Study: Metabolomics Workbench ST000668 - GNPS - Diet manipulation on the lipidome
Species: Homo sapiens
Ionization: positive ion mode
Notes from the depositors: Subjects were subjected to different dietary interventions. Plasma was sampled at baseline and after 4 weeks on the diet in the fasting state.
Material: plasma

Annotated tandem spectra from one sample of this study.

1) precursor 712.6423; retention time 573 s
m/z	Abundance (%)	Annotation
317.2093	8	C20H29O3+
369.3447	2
370.3527	3
411.3434	8	C25H47O4+
439.3755	70	C27H51O4+
444.3712	4
467.4066	13	C29H55O4+
495.4397	19	C31H59O4+
523.4665	7
536.4324	12
551.4988	36	C35H67O4+
579.5343	4	C37H71O4+
685.5489	60
685.6257	9
685.7040	1
712.6416	100	precursor
Annotation: triacylglycerol; TG 40:0; C43H82O6; [M+NH4]+. Only the total of carbons and double bonds is known.

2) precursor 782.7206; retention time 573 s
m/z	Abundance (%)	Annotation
88.1131	11
151.0746	7	C9H11O2+
184.0724	82	C9H12O4+•
439.3737	55
467.4055	11	C29H55O4+
495.4366	16	C31H59O4+
523.4648	6
536.4337	10
551.4977	31
685.5512	39
712.6400	100	C43H86NO6+ (loss of C5H10)
721.4596	10
721.6209	60
751.6341	10
753.6699	18
768.5842	32
768.6628	46
782.7134	17	precursor
Annotation: The ion is best explained as C48H96NO6+.

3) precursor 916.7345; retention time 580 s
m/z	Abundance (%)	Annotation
337.2719	2	C21H37O3+
571.4691	5	C37H63O4+
575.4988	1	C37H67O4+
595.4695	6	C39H63O4+
597.4851	13	C39H65O4+
599.4989	7	C39H67O4+
601.5145	4	C39H69O4+
603.5312	1	C39H71O4+
617.5103	2	C39H69O5+
619.4681	4	C41H63O4+
621.4838	7	C41H65O4+
623.4994	3	C41H67O4+
645.4829	1	C43H65O4+
890.7188	6	C57H96NO6+ (loss of C2H2)
893.7162	2
899.7076	7	C59H95O6+ (loss of NH3)
910.7455	10
916.7328	100	precursor
Annotation: The ion is C59H98NO6+. Class: Glycerolipids.

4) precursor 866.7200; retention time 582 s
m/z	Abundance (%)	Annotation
545.4535	4	C35H61O4+
547.4685	5	C35H63O4+
549.4843	5	C35H65O4+
569.4537	7	C37H61O4+
571.4684	10	C37H63O4+
573.4846	9	C37H65O4+
575.4993	1	C37H67O4+
593.4530	2	C39H61O4+
595.4687	6	C39H63O4+
597.4846	3	C39H65O4+
599.4995	4	C39H67O4+
621.4829	1	C41H65O4+
831.6837	1	C55H91O5+ (loss of H2O + NH3)
840.7007	6	C53H94NO6+ (loss of C2H2)
843.7024	1
849.6918	11	C55H93O6+ (loss of NH3)
860.7313	7
866.7152	100	precursor
Annotation: The ion is C55H96NO6+. Class: Glycerolipids.

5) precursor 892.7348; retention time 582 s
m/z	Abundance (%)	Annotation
261.2206	3	C18H29O+
335.2556	1
337.2723	2	C21H37O3+
571.4673	2
573.4828	2
593.4542	1
595.4682	30	C39H63O4+
597.4832	53	C39H65O4+
599.4984	9	C39H67O4+
857.6967	3	C57H93O5+ (loss of H2O + NH3)
866.7158	5	C55H96NO6+ (loss of C2H2)
871.6722	18
875.7069	31	C57H95O6+ (loss of NH3)
889.8708	2
892.7306	100	precursor
Annotation: [M+NH4]+ of TG 54:8, C57H94O6 (rule-based lipid annotation).

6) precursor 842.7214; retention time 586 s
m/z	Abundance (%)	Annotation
261.2206	4	C18H29O+
337.2725	1
519.4383	2	C33H59O4+
521.4532	2	C33H61O4+
543.4384	5	C35H59O4+
545.4534	43	C35H61O4+
547.4690	42	C35H63O4+
549.4843	1
571.4694	17	C37H63O4+
573.4846	6	C37H65O4+
597.4842	36	C39H65O4+
599.5002	14	C39H67O4+
807.6825	4	C53H91O5+ (loss of H2O + NH3)
816.7002	5	C51H94NO6+ (loss of C2H2)
825.6926	33	C53H93O6+ (loss of NH3)
828.7000	3	C52H94NO6+ (loss of CH2)
840.0161	3
842.7159	100	precursor
Annotation: [M+NH4]+ of TG 50:5, C53H92O6 (rule-based lipid annotation). Sum composition; the individual chains are not resolved.

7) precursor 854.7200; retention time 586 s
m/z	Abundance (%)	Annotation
261.2199	2	C18H29O+
337.2713	2	C21H37O3+
543.4358	3	C35H59O4+
545.4527	31	C35H61O4+
547.4684	30	C35H63O4+
557.4517	6	C36H61O4+
559.4675	8	C36H63O4+
561.4822	5	C36H65O4+
571.4678	11	C37H63O4+
573.4838	4	C37H65O4+
595.4678	3	C39H63O4+
597.4833	36	C39H65O4+
599.4984	14	C39H67O4+
807.6774	2
825.6876	11
837.6865	6
842.7160	22
854.7154	100	precursor
Annotation: The ion is C54H96NO6+. Class: Glycerolipids.

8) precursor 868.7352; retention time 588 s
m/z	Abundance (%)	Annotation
261.2205	4	C18H29O+
263.2357	2
311.2573	2
337.2720	2
523.4542	2
569.4531	3	C37H61O4+
571.4680	55	C37H63O4+
573.4835	55	C37H65O4+
575.5003	3	C37H67O4+
595.4686	3	C39H63O4+
597.4833	51	C39H65O4+
599.4995	15	C39H67O4+
833.6954	6	C55H93O5+ (loss of H2O + NH3)
847.6731	15
851.7062	52	C55H95O6+ (loss of NH3)
863.6480	3
865.9467	3
868.7305	100	precursor
Annotation: Lipid: TG 52:6 (C55H94O6, [M+NH4]+).

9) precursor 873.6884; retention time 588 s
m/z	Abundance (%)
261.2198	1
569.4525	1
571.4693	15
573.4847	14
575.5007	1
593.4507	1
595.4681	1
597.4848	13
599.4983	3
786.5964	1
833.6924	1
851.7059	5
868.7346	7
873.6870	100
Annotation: Tentative composition C55H94NaO6+.

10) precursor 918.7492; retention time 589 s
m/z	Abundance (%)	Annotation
285.2196	2	C20H29O+
287.2353	2	C20H31O+
337.2725	4	C21H37O3+
573.4823	3	C37H65O4+
575.4998	7	C37H67O4+
577.5149	4	C37H69O4+
597.4840	28	C39H65O4+
599.4990	27	C39H67O4+
619.5242	1	C39H71O5+
621.4839	19	C41H65O4+
623.4998	10	C41H67O4+
869.7154	2
873.6876	2
883.7307	4
886.7454	9
901.7225	18	C59H97O6+ (loss of NH3)
915.8023	2
918.7456	100	precursor
Annotation: triacylglycerol; TG 56:9; C59H96O6; [M+NH4]+. Sum composition; the individual chains are not resolved.

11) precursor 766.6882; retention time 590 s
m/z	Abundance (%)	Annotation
467.4085	26	C29H55O4+
493.4242	21	C31H57O4+
495.4391	10	C31H59O4+
521.4552	21	C33H61O4+
523.4699	3	C33H63O4+
549.4860	23	C35H65O4+
551.5020	1
577.5175	9	C37H69O4+
749.6625	1
766.6887	100	precursor
Annotation: triacylglycerol; TG 44:1; C47H88O6; [M+NH4]+. Sum composition; the individual chains are not resolved.

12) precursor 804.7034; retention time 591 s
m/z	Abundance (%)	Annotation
493.4221	41	C31H57O4+
495.4376	37	C31H59O4+
505.4223	2
507.4393	5	C32H59O4+
509.4543	4	C32H61O4+
519.4387	27	C33H59O4+
521.4533	47	C33H61O4+
545.4543	4
547.4691	54	C35H63O4+
549.4819	16
559.4682	4
575.5002	52	C37H67O4+
603.5333	6	C39H71O4+
766.6876	3
775.6763	2
792.7032	100
804.7018	57	precursor
Annotation: The ion is C50H94NO6+. Class: Glycerolipids.

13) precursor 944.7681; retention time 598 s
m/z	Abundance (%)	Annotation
293.2247	1
311.2355	2	C22H31O+
337.2722	4	C21H37O3+
597.4836	5	C39H65O4+
599.4987	51	C39H67O4+
601.5128	1
621.4836	1
623.4995	15	C41H67O4+
625.5141	3	C41H69O4+
645.4830	3	C43H65O4+
647.4993	21	C43H67O4+
649.5145	4	C43H69O4+
909.7263	1
927.7378	15	C61H99O6+ (loss of NH3)
941.7314	2
944.7604	100	precursor
Annotation: triacylglycerol; TG 58:10; C61H98O6; [M+NH4]+. Only the total of carbons and double bonds is known.

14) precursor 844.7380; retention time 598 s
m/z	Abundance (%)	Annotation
245.2260	3
261.2211	5	C18H29O+
263.2366	9	C18H31O+
285.2421	4
337.2731	4
545.4528	34	C35H61O4+
547.4669	100	C35H63O4+
548.9970	5
549.4849	34	C35H65O4+
571.4686	19	C37H63O4+
573.4827	61	C37H65O4+
575.4991	7	C37H67O4+
599.4974	94	C39H67O4+
601.5121	17
809.6957	11	C53H93O5+ (loss of H2O + NH3)
827.7038	72
842.0281	6
844.7292	79	precursor
Annotation: Lipid: TG 50:4 (C53H94O6, [M+NH4]+).

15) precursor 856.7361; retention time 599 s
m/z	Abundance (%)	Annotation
337.2734	2	C21H37O3+
535.4689	2	C34H63O4+
545.4523	2	C35H61O4+
547.4692	15	C35H63O4+
549.4845	3	C35H65O4+
557.4527	2	C36H61O4+
559.4683	11	C36H63O4+
561.4850	9	C36H65O4+
563.4998	2	C36H67O4+
571.4666	3	C37H63O4+
573.4844	5	C37H65O4+
575.4996	2	C37H67O4+
597.4833	6	C39H65O4+
599.4999	22	C39H67O4+
601.5143	4	C39H69O4+
838.7939	2
839.7055	7	C54H95O6+ (loss of NH3)
856.7320	100	precursor
Annotation: [M+NH4]+ of TG 51:5, C54H94O6 (rule-based lipid annotation).

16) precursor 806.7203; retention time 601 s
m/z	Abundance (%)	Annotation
184.0714	2
263.2346	1
507.4378	10	C32H59O4+
509.4535	23	C32H61O4+
519.4391	2	C33H59O4+
521.4532	8	C33H61O4+
533.4518	6	C34H61O4+
535.4689	7	C34H63O4+
547.4694	19	C35H63O4+
549.4837	2	C35H65O4+
550.5497	1
561.4832	17	C36H65O4+
563.4962	2
575.5010	4	C37H67O4+
589.5155	6	C38H69O4+
603.5345	1
789.6866	1
806.7192	100	precursor
Annotation: Level 3: TG 47:2 | C50H92O6 | [M+NH4]+.

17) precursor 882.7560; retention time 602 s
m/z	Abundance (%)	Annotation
261.2185	2
263.2355	3
337.2723	3
561.4827	6	C36H65O4+
571.4675	15	C37H63O4+
573.4825	100	C37H65O4+
575.4973	37
585.4825	6	C38H65O4+
587.4982	6	C38H67O4+
597.4821	30	C39H65O4+
599.4980	60	C39H67O4+
601.5132	6	C39H69O4+
835.7073	3
853.7170	9
864.8100	3
865.7139	9
870.7470	2
882.7462	87	precursor
Annotation: Level 3: TG 53:6 | C56H96O6 | [M+NH4]+. Sum composition; the individual chains are not resolved.

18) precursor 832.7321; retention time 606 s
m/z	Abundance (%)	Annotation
495.4382	36	C31H59O4+
521.4539	38	C33H61O4+
523.4688	12	C33H63O4+
533.4532	3	C34H61O4+
535.4689	12	C34H63O4+
537.4847	7	C34H65O4+
547.4679	3	C35H63O4+
549.4849	33	C35H65O4+
551.5001	2	C35H67O4+
559.4689	8	C36H63O4+
561.4832	6	C36H65O4+
573.4849	9	C37H65O4+
575.4997	9	C37H67O4+
577.5150	26	C37H69O4+
587.4963	3
794.7183	27	C49H96NO6+ (loss of C3H2)
815.7075	4	C52H95O6+ (loss of NH3)
832.7351	100	precursor
Annotation: The ion is C52H98NO6+.

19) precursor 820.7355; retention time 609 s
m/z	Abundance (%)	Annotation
211.2045	2
239.2355	2
263.2357	4	C18H31O+
313.2720	2
521.4514	89	C33H61O4+
523.4666	96
547.4667	100	C35H63O4+
549.4830	61	C35H65O4+
575.4976	98
577.5139	23	C37H69O4+
603.5302	34	C39H71O4+
785.6934	2
795.7197	4
803.7064	9	C51H95O6+ (loss of NH3)
818.1056	5
820.7296	87	precursor
Annotation: triacylglycerol; TG 48:2; C51H94O6; [M+NH4]+.

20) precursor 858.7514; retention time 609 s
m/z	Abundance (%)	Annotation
521.4521	4	C33H61O4+
523.4680	5	C33H63O4+
547.4676	6	C35H63O4+
549.4827	3	C35H65O4+
559.4689	8	C36H63O4+
561.4848	26	C36H65O4+
563.4997	9	C36H67O4+
573.4843	4	C37H65O4+
575.4988	8	C37H67O4+
577.5138	2	C37H69O4+
585.4847	4	C38H65O4+
587.4998	3	C38H67O4+
599.5001	16	C39H67O4+
601.5155	11	C39H69O4+
603.5291	2	C39H71O4+
823.7120	1	C54H95O5+ (loss of H2O + NH3)
841.7227	9	C54H97O6+ (loss of NH3)
858.7468	100	precursor
Annotation: triacylglycerol; TG 51:4; C54H96O6; [M+NH4]+.
